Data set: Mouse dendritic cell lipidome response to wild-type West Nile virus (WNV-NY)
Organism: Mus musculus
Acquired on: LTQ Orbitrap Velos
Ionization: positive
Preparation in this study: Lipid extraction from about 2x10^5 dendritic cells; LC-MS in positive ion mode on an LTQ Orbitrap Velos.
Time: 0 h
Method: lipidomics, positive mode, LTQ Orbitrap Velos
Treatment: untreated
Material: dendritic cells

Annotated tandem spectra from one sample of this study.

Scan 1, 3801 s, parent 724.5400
364.2650|40; 361.2776|100 "C23H37O3+"; 269.2302|10 "C20H29+"; 266.2870|32 "C18H36N+"; 203.1813|19 "C15H23+"; 157.1028|7 "C12H13+"; 147.1184|8 "C11H15+"; 145.1030|7 "C11H13+"; 133.1025|13 "C10H13+"; 131.0867|9 "C10H11+"; 129.0561|16 "C6H9O3+"; 121.1025|14 "C9H13+"; 119.0868|20 "C9H11+"; 107.0867|12 "C8H11+"; 105.0711|12 "C8H9+"; 95.0866|15 "C7H11+"; 93.0710|13 "C7H9+"; 91.0554|13 "C7H7+"
Composition C41H75NO7P+; not identified further. (p = 1.00)

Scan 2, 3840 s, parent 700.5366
364.2645|13; 337.2773|100 "C21H37O3+"; 313.2763|5 "C19H37O3+"; 311.2612|13 "C19H35O3+"; 266.2871|26 "C18H36N+"; 263.2397|5 "C18H31O+"; 147.1184|4 "C11H15+"; 137.1339|4; 135.1183|6 "C10H15+"; 123.1182|7 "C9H15+"; 121.1025|7 "C9H13+"; 111.1184|4; 109.1025|13 "C8H13+"; 107.0868|4 "C8H11+"; 105.0017|30; 97.1022|9 "C7H13+"; 95.0866|25 "C7H11+"; 93.0706|5 "C7H9+"
Composition C39H75NO7P+; not identified further. (p = 0.99)

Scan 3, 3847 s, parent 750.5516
390.2809|18; 387.2934|100 "C25H39O3+"; 364.2650|15; 361.2776|65 "C23H37O3+"; 292.3028|10 "C20H38N+"; 266.2867|9 "C18H36N+"; 203.1815|9 "C15H23+"; 133.1028|9 "C10H13+"; 131.0869|8 "C10H11+"; 129.0560|8 "C6H9O3+"; 121.1025|8 "C9H13+"; 119.0868|13 "C9H11+"; 117.0713|6 "C9H9+"; 107.0868|8 "C8H11+"; 105.0711|9 "C8H9+"; 95.0866|12 "C7H11+"; 93.0709|10 "C7H9+"; 91.0553|11 "C7H7+"
Composition C43H77NO7P+; not identified further. (p = 1.00)

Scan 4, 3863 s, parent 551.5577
495.2717|7; 422.4040|100 "C27H52NO2+"; 368.3922|3; 313.3247|68 "C19H41N2O+"; 310.3141|5 "C20H40NO+"; 299.3094|4 "C18H39N2O+"; 296.2981|8 "C19H38NO+"; 285.2929|4; 282.2824|8 "C18H36NO+"; 268.2666|5 "C17H34NO+"; 184.1716|26 "C11H22NO+"; 172.1715|14 "C10H22NO+"; 154.1607|3; 142.1606|59 "C9H20N+"
Likely formula C35H70N2O2 ([M+H]+, ion C35H71N2O2+). (p = 0.99)

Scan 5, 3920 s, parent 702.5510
390.2810|12 "C20H41NO4P+"; 364.2649|13; 339.2928|100 "C21H39O3+"; 313.2771|97 "C19H37O3+"; 292.3026|6 "C20H38N+"; 266.2870|7 "C18H36N+"; 257.2502|4; 109.1023|3; 97.1022|3; 95.0866|5 "C7H11+"
Composition C39H77NO7P+; not identified further. (p = 0.99)

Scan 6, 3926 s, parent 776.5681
392.2967|13; 385.2776|45; 294.3186|28 "C20H40N+"; 186.0798|7; 185.0789|21; 184.0753|100 "C5H15NO4P+"; 147.1187|5 "C11H15+"; 145.1027|8 "C11H13+"; 133.1027|8 "C10H13+"; 131.0869|11 "C10H11+"; 121.1026|5 "C9H13+"; 119.0868|13 "C9H11+"; 117.0712|7 "C9H9+"; 107.0866|9 "C8H11+"; 105.0710|12 "C8H9+"; 95.0866|11 "C7H11+"; 93.0710|17 "C7H9+"; 91.0552|15 "C7H7+"
Composition C45H79NO7P+; not identified further. (p = 0.99)

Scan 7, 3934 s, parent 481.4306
481.4303|74 "precursor"; 463.4196|16 "C30H55O3+"; 427.3830|63 "C26H51O4+"; 409.3719|11 "C26H49O3+"; 391.3611|100 "C26H47O2+"; 389.3458|16; 373.3507|27; 363.3659|24 "C25H47O+"; 345.3554|10 "C25H45+"; 149.1340|10 "C11H17+"; 137.1339|9 "C10H17+"; 135.1183|14 "C10H15+"; 123.1181|17 "C9H15+"; 121.1025|12 "C9H13+"; 111.1181|13 "C8H15+"; 109.1024|24 "C8H13+"; 97.1023|22 "C7H13+"; 95.0866|29 "C7H11+"
Composition C30H57O4+; not identified further. (p = 0.96)

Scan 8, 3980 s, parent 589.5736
589.5809|12; 351.3409|10 "C22H43N2O+"; 334.3140|16 "C22H40NO+"; 333.3300|6 "C22H41N2+"; 327.3406|56 "C20H43N2O+"; 325.3247|8 "C20H41N2O+"; 323.3095|60 "C20H39N2O+"; 310.3139|100 "C20H40NO+"; 309.3299|27 "C20H41N2+"; 308.2977|9 "C20H38NO+"; 307.3145|4 "C20H39N2+"; 306.2829|94 "C20H36NO+"; 305.2988|31 "C20H37N2+"; 299.3093|11 "C18H39N2O+"; 282.2824|18 "C18H36NO+"; 281.2985|5 "C18H37N2+"
Composition C38H73N2O2+; not identified further. (p = 0.98)

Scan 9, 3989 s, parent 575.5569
575.5585|45 "precursor"; 558.5310|33 "C37H68NO2+"; 311.3092|20 "C19H39N2O+"; 294.2823|68 "C19H36NO+"; 282.2823|100 "C18H36NO+"; 277.2559|7 "C19H33O+"; 265.2557|27 "C18H33O+"; 259.2450|3; 247.2447|16 "C18H31+"; 149.1341|5 "C11H17+"; 135.1183|7 "C10H15+"; 123.1182|4 "C9H15+"; 121.1025|5 "C9H13+"; 114.0926|4 "C6H12NO+"; 111.1181|5 "C8H15+"; 109.1024|6 "C8H13+"; 97.1023|7 "C7H13+"; 95.0867|7 "C7H11+"
Likely formula C37H70N2O2 ([M+H]+, ion C37H71N2O2+). (p = 0.97).
Structure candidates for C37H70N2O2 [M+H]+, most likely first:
N-[[[(E)-octadec-9-enoyl]amino]methyl]octadec-9-enamide, CCCCCCCCC=CCCCCCCCC(=O)NCNC(=O)CCCCCCCC=CCCCCCCCC: 43%
other: 57%

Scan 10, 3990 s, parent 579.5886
450.4356|100 "C29H56NO2+"; 396.4242|3; 341.3564|3; 327.3408|5 "C20H43N2O+"; 324.3301|4; 313.3249|69 "C19H41N2O+"; 310.3143|9 "C20H40NO+"; 296.2983|9 "C19H38NO+"; 295.3141|3; 282.2826|4 "C18H36NO+"; 184.1717|27 "C11H22NO+"; 172.1716|14 "C10H22NO+"; 142.1606|62 "C9H20N+"; 95.0868|3
Likely formula C37H74N2O2 ([M+H]+, ion C37H75N2O2+). (p = 0.95)

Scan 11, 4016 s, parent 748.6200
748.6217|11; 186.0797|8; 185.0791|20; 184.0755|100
Lipid PC O-34:0 (C42H86NO7P, [M+H]+); chains and positions are not fixed. (p = 1.00)

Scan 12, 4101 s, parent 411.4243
411.4249|100 "precursor"; 243.2345|15 "C15H31O2+"; 201.1869|15 "C12H25O2+"; 163.1500|17 "C12H19+"; 153.1291|22 "C10H17O+"; 149.1342|25 "C11H17+"; 139.1132|28 "C9H15O+"; 135.1184|26 "C10H15+"; 125.0975|23 "C8H13O+"; 121.1026|22 "C9H13+"; 117.0924|22 "C6H13O2+"; 111.1181|17 "C8H15+"; 111.0817|16 "C7H11O+"; 109.1025|23 "C8H13+"; 103.0766|54 "C5H11O2+"; 97.1023|37 "C7H13+"; 97.0659|15 "C6H9O+"; 95.0866|26 "C7H11+"
Likely formula C27H54O2 ([M+H]+, ion C27H55O2+). (p = 0.91).
Structure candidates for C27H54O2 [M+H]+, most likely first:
Methyl hexacosanoate, CCCCCCCCCCCCCCCCCCCCCCCCCC(=O)OC: 33%
3-methylbutyl docosanoate, CCCCCCCCCCCCCCCCCCCCCC(=O)OCCC(C)C: 3%
other: 64%

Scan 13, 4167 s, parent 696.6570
562.8753|3; 549.7658|3; 477.0668|3; 412.3844|6 "C25H50NO3+"; 400.8298|4; 348.0085|4; 325.3134|18 "C21H41O2+"; 311.2975|100 "C20H39O2+"; 309.2833|6 "C20H37O2+"; 299.9699|4; 297.2814|14 "C19H37O2+"; 273.3017|4; 229.1178|3; 193.8519|3; 156.1404|9 "C9H18NO+"
Composition C43H86NO5+; not identified further. (p = 0.99).
Structure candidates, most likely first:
2-hydroxyethyl-methyl-bis(2-octadecanoyloxyethyl)azanium, CCCCCCCCCCCCCCCCCC(=O)OCC[N+](C)(CCO)CCOC(=O)CCCCCCCCCCCCCCCCC as [M]+: 28%
CCCCCCCCCCCCCCCCCC(=O)OCCN(CCCO)CCOC(=O)CCCCCCCCCCCCCCCCC as [M+H]+: 6%
other: 66%

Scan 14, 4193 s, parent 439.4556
439.4556|100 "precursor"; 167.1448|25 "C11H19O+"; 163.1498|31 "C12H19+"; 153.1290|35 "C10H17O+"; 149.1340|45 "C11H17+"; 139.1132|43 "C9H15O+"; 135.1183|46 "C10H15+"; 125.0974|41 "C8H13O+"; 121.1025|40 "C9H13+"; 117.0923|40 "C6H13O2+"; 111.1181|30 "C8H15+"; 111.0816|23 "C7H11O+"; 109.1024|34 "C8H13+"; 107.0867|23 "C8H11+"; 103.0765|80 "C5H11O2+"; 101.0609|22 "C5H9O2+"; 97.1023|62 "C7H13+"; 95.0866|47 "C7H11+"
Likely formula C29H58O2 ([M+H]+, ion C29H59O2+). Class: Fatty Acyls. (p = 0.95).
Structure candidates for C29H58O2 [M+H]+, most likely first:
Methyl octacosanoate, CCCCCCCCCCCCCCCCCCCCCCCCCCCC(=O)OC: 24%
ethyl heptacosanoate, CCCCCCCCCCCCCCCCCCCCCCCCCCC(=O)OCC: 4%
pentyl tetracosanoate, CCCCCCCCCCCCCCCCCCCCCCCC(=O)OCCCCC: 4%
other: 68%

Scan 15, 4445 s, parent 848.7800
603.5414|21 "C39H71O4+"; 577.5256|66 "C37H69O4+"; 575.5106|76 "C37H67O4+"; 563.5103|5 "C36H67O4+"; 551.5098|15 "C35H67O4+"; 549.4943|100 "C35H65O4+"; 547.4794|4; 339.2931|5 "C21H39O3+"; 313.2778|6 "C19H37O3+"; 265.2558|10 "C18H33O+"; 239.2398|6 "C16H31O+"; 237.2242|7 "C16H29O+"; 135.1184|5 "C10H15+"; 123.1183|5 "C9H15+"; 121.1027|5 "C9H13+"; 109.1025|7 "C8H13+"; 97.1024|4 "C7H13+"; 95.0867|8 "C7H11+"
Tentative composition C53H102NO6+.

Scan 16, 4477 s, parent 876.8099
603.5411|42 "C39H71O4+"; 577.5249|100 "C37H69O4+"; 339.2928|9 "C21H39O3+"; 265.2556|37 "C18H33O+"; 247.2445|12 "C18H31+"; 239.2397|12 "C16H31O+"; 163.1500|9 "C12H19+"; 149.1341|19 "C11H17+"; 137.1341|12 "C10H17+"; 135.1183|32 "C10H15+"; 123.1181|27 "C9H15+"; 121.1025|36 "C9H13+"; 111.1180|17 "C8H15+"; 109.1024|50 "C8H13+"; 107.0867|12 "C8H11+"; 97.1023|37 "C7H13+"; 95.0867|76 "C7H11+"; 93.0709|9 "C7H9+"
Likely formula C55H102O6 ([M+NH4]+, ion C55H106NO6+). (p = 0.96)

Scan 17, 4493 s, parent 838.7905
773.5522|12; 593.5591|8 "C38H73O4+"; 579.5414|22 "C37H71O4+"; 565.5248|100 "C36H69O4+"; 551.5085|43 "C35H67O4+"; 537.4924|35 "C34H65O4+"; 313.2784|6 "C19H37O3+"; 253.2550|6 "C17H33O+"; 239.2395|26 "C16H31O+"; 225.2220|7 "C15H29O+"; 221.2278|6 "C16H29+"; 151.1499|8 "C11H19+"; 137.1337|21 "C10H17+"; 123.1181|46 "C9H15+"; 111.1181|17 "C8H15+"; 109.1023|74 "C8H13+"; 97.1022|34 "C7H13+"; 95.0866|88 "C7H11+"
Tentative composition C52H104NO6+.

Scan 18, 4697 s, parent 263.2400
263.2397|100 "precursor"; 245.2291|13 "C18H29+"; 189.1662|1 "C14H21+"; 175.1501|2 "C13H19+"; 165.1655|2 "C12H21+"; 163.1498|2 "C12H19+"; 161.1342|2 "C12H17+"; 151.1496|2 "C11H19+"; 149.1340|2 "C11H17+"; 147.1185|1 "C11H15+"; 137.1340|2 "C10H17+"; 135.1183|2 "C10H15+"; 133.1026|1 "C10H13+"; 123.1181|5 "C9H15+"; 121.1025|2 "C9H13+"; 109.1024|6 "C8H13+"; 107.0866|1 "C8H11+"; 95.0866|6 "C7H11+"
Composition C18H31O+; not identified further. (p = 1.00)

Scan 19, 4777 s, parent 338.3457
338.3452|100 "precursor"; 321.3184|27 "C22H41O+"; 303.3082|37 "C22H39+"; 163.1501|18 "C12H19+"; 149.1342|20 "C11H17+"; 142.1241|16 "C8H16NO+"; 135.1181|31 "C10H15+"; 128.1084|24 "C7H14NO+"; 125.0975|16 "C8H13O+"; 123.1182|15 "C9H15+"; 121.1023|19 "C9H13+"; 114.0926|31 "C6H12NO+"; 111.1181|29 "C8H15+"; 111.0817|16 "C7H11O+"; 109.1024|22 "C8H13+"; 100.0767|19 "C5H10NO+"; 97.1023|50 "C7H13+"; 95.0867|27 "C7H11+"
Lipid FA 22:1 amide (C22H43NO, [M+H]+); chains and positions are not fixed. (p = 0.97)
